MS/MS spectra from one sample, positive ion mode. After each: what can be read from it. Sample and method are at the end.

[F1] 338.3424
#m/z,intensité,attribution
83.0863,26,C6H11+
95.0868,29,C7H11+
97.1008,22,C7H13+
100.0761,21,C5H10NO+
109.1007,17,C8H13+
111.1189,34,
114.0927,24,C6H12NO+
121.0999,23,C9H13+
128.1075,22,C7H14NO+
135.1176,36,C10H15+
142.1243,22,
156.1390,17,C9H18NO+
226.2180,19,C14H28NO+
240.2337,18,C15H30NO+
303.3066,38,C22H39+
321.3158,115,C22H41O+
322.3186,28,
338.3422,999,C22H44NO+ precursor
Composition C22H44NO+; not identified further. Likely class: Fatty Acyls. tR 681 s.

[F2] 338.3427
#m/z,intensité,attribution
81.0695,20,C6H9+
83.0863,34,C6H11+
97.1016,33,C7H13+
109.1015,13,C8H13+
111.0803,15,C7H11O+
111.1174,21,C8H15+
114.0921,18,C6H12NO+
121.1017,19,C9H13+
123.1165,17,C9H15+
128.1071,22,C7H14NO+
135.1160,15,C10H15+
142.1241,16,
149.1335,17,C11H17+
254.2504,14,
303.3047,32,C22H39+
321.3162,107,C22H41O+
322.3183,23,
338.3422,999,C22H44NO+ precursor
[M+H]+ of FA 22:1 amide, C22H43NO; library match, given at the level the spectrum supports. tR 682 s.

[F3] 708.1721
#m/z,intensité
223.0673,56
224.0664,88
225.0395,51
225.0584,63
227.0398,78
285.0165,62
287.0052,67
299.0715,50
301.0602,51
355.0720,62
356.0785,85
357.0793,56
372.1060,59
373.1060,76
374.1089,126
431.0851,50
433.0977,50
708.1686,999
No annotation. tR 717 s.

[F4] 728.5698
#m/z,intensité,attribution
149.1338,74,C11H17+
247.2406,65,C18H31+
259.2423,150,C19H31+
264.2701,198,C18H34N+
276.2195,78,
276.2686,999,C19H34N+
277.2705,255,
294.2777,191,C19H36NO+
368.3169,151,C22H42NO3+
530.4948,361,C35H64NO2+
531.4949,120,
548.5057,496,C35H66NO3+
549.5076,209,
601.4795,86,C38H65O5+
710.5533,824,C41H76NO8+
711.5565,392,
712.5576,160,
724.9905,91,
[M+H]+ of HexCer 35:2;O3, C41H77NO9. tR 721 s.

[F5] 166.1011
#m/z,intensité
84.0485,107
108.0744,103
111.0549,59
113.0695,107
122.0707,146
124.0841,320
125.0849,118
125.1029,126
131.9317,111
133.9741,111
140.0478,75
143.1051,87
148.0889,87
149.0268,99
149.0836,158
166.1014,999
Unknown. tR 764 s.

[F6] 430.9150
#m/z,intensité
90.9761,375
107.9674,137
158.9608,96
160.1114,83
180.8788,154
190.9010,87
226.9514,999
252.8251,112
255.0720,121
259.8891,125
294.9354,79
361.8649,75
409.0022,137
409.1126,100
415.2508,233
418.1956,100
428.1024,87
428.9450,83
Not annotated. tR 835 s.

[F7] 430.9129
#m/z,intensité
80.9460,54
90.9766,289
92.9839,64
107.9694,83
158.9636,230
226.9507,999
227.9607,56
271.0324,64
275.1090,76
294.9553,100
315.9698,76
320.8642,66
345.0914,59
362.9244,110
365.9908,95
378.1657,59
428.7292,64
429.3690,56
No confident match or formula. tR 841 s.

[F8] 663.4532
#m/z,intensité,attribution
158.9555,70,
251.0494,71,
307.1099,58,
326.8773,81,
327.0760,206,C18H16O4P+
362.9334,44,
383.1440,242,
430.9150,76,
439.2010,412,C26H32O4P+
440.2109,88,
495.2643,645,C30H40O4P+
496.2706,121,
551.3273,591,C34H48O4P+
552.3349,126,
607.3922,540,C38H56O4P+
608.3998,143,
609.3860,45,
663.4580,999,C42H64O4P+ precursor
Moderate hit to Tris(2,4-di-tert-butylphenyl)phosphate, CC(C)(C)c1ccc(OP(=O)(Oc2ccc(C(C)(C)C)cc2C(C)(C)C)Oc2ccc(C(C)(C)C)cc2C(C)(C)C)c(C(C)(C)C)c1; C42H63O4P as [M+H]+. The formula is firmer than the structure. tR 860 s.

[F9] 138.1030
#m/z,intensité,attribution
80.0485,33,C5H6N+
97.0760,53,C5H9N2+
99.0909,35,C5H11N2+
110.0833,33,
118.9667,50,
121.0791,23,
138.1029,999,C7H12N3+ precursor
Composition C7H12N3+; not identified further. tR 868 s.

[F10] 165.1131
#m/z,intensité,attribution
83.0624,139,
96.0795,48,C6H10N+
106.9520,33,
107.0600,79,C6H7N2+
109.0772,33,C6H9N2+
119.9736,22,
120.0795,37,
124.0881,226,C6H10N3+
125.0469,28,
125.0789,161,
147.1022,31,
148.0871,211,C8H10N3+
163.1041,31,
165.1135,999,C8H13N4+ precursor
Composition C8H13N4+; not identified further. tR 875 s.

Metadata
Organism: Citrus sinensis
Mass spectrometer: maXis 4G
Study design: Citrus trees in groves affected by huanglongbing (HLB, citrus greening) were sampled for leaves, roots and budwood, and extracted with ethanol for untargeted metabolomics. The design compares tissues and disease ratings across rootstocks, scions and groves.
Preparation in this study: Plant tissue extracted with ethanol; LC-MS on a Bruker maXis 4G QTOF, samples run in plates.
This injection: hlb disease rating: 4; strain: Ruby Red; health: Sick; material: Roots; genotype: rootstock: 897 (Cleo x Flying Dragon Trifoliate)
Study: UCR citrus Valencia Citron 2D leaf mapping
